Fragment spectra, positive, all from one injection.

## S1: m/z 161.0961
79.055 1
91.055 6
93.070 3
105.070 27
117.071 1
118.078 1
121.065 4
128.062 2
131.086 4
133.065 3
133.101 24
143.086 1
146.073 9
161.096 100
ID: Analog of 4-Phenyl-3-buten-2-one (CC(=O)C=Cc1ccccc1); mass difference +14.0157, +CH2. Formula C11H12O, [M+H]+. Likely change: one more CH2 (methylated form or homolog). The scaffold is a hypothesis. Retention time: 621 s.

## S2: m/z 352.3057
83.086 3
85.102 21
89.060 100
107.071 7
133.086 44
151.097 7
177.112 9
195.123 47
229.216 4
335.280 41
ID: Ion C18H42NO5+, likely [M+NH4]+ of C18H38O5; structure open. Likely class: Organooxygen compounds. Retention time: 621 s.
Possible structures for C18H38O5 [M+NH4]+ (probability): 2-[2-[2-(2-decoxyethoxy)ethoxy]ethoxy]ethanol, CCCCCCCCCCOCCOCCOCCOCCO (0.37) | 2-[2-[2-[2-(8-methylnonoxy)ethoxy]ethoxy]ethoxy]ethanol, CC(C)CCCCCCCOCCOCCOCCOCCO (0.05) | other (0.58)

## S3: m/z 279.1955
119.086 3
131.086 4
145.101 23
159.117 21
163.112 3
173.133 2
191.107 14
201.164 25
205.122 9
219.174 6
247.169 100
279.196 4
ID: Composition C17H27O3+; not identified further. Retention time: 619 s.

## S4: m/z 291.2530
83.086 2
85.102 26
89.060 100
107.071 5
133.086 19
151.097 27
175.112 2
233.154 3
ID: Ion C16H35O4+, likely [M+H]+ of C16H34O4; structure open. Likely class: Organooxygen compounds. Retention time: 620 s.
Possible structures for C16H34O4 [M+H]+ (probability): 2-[2-(2-decoxyethoxy)ethoxy]ethanol, CCCCCCCCCCOCCOCCOCCO (0.30) | 2-[2-[2-(8-methylnonoxy)ethoxy]ethoxy]ethanol, CC(C)CCCCCCCOCCOCCOCCO (0.16) | 2-[2-[2-(7-methylnonoxy)ethoxy]ethoxy]ethanol, CCC(C)CCCCCCOCCOCCOCCO (0.06) | 2-[2-[2-(3-methylnonoxy)ethoxy]ethoxy]ethanol, CCCCCCC(C)CCOCCOCCOCCO (0.06) | other (0.42)

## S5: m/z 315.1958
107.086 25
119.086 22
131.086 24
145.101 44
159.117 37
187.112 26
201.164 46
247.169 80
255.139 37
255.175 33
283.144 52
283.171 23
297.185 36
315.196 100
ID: Composition C20H27O3+; not identified further. Retention time: 615 s.

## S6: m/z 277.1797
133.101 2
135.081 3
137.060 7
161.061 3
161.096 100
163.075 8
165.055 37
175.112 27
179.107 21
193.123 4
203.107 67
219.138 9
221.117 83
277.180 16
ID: Composition C17H25O3+; not identified further. Retention time: 621 s.

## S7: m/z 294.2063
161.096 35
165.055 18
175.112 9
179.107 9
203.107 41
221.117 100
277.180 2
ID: Composition C17H28NO3+; not identified further. Likely class: Benzene and substituted derivatives. Retention time: 620 s.

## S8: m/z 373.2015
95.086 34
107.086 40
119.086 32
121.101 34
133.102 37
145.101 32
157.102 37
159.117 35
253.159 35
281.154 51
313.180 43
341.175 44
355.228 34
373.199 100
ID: No annotation. Retention time: 616 s.

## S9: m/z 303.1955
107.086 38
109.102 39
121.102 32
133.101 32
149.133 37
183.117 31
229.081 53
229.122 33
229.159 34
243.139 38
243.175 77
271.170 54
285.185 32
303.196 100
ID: Composition C19H27O3+; not identified further. Retention time: 614 s.

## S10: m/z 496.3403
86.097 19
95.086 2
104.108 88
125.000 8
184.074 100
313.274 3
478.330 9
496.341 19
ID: LPC 16:0, C24H50NO7P, [M+H]+; lysophosphatidylcholine by its class-specific fragments. The spectrum gives chain length, not branching or attachment site. Retention time: 616 s.

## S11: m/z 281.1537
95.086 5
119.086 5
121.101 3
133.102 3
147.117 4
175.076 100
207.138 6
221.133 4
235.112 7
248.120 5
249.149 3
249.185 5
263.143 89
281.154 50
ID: Fragment formulas: 263.143 C19H19O+, 235.112 C17H15O+, 175.076 C11H11O2+. Composition C19H21O2+; not identified further. Retention time: 617 s.

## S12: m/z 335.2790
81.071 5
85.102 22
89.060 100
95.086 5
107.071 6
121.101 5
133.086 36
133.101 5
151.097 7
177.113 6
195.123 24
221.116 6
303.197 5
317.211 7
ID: Ion C18H39O5+, likely [M+H]+ of C18H38O5; structure open. Likely class: Organooxygen compounds. Retention time: 622 s.
Possible structures for C18H38O5 [M+H]+ (probability): 2-[2-[2-(2-decoxyethoxy)ethoxy]ethoxy]ethanol, CCCCCCCCCCOCCOCCOCCOCCO (0.30) | 2-[2-[2-[2-(3-methylnonoxy)ethoxy]ethoxy]ethoxy]ethanol, CCCCCCC(C)CCOCCOCCOCCOCCO (0.07) | 2-[2-[2-[2-(8-methylnonoxy)ethoxy]ethoxy]ethoxy]ethanol, CC(C)CCCCCCCOCCOCCOCCOCCO (0.06) | 2-[2-[2-[2-(7-methylnonoxy)ethoxy]ethoxy]ethoxy]ethanol, CCC(C)CCCCCCOCCOCCOCCOCCO (0.03) | other (0.54)

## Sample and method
Source given for the study: environmental samples
Acquired on: Q Exactive
Preparation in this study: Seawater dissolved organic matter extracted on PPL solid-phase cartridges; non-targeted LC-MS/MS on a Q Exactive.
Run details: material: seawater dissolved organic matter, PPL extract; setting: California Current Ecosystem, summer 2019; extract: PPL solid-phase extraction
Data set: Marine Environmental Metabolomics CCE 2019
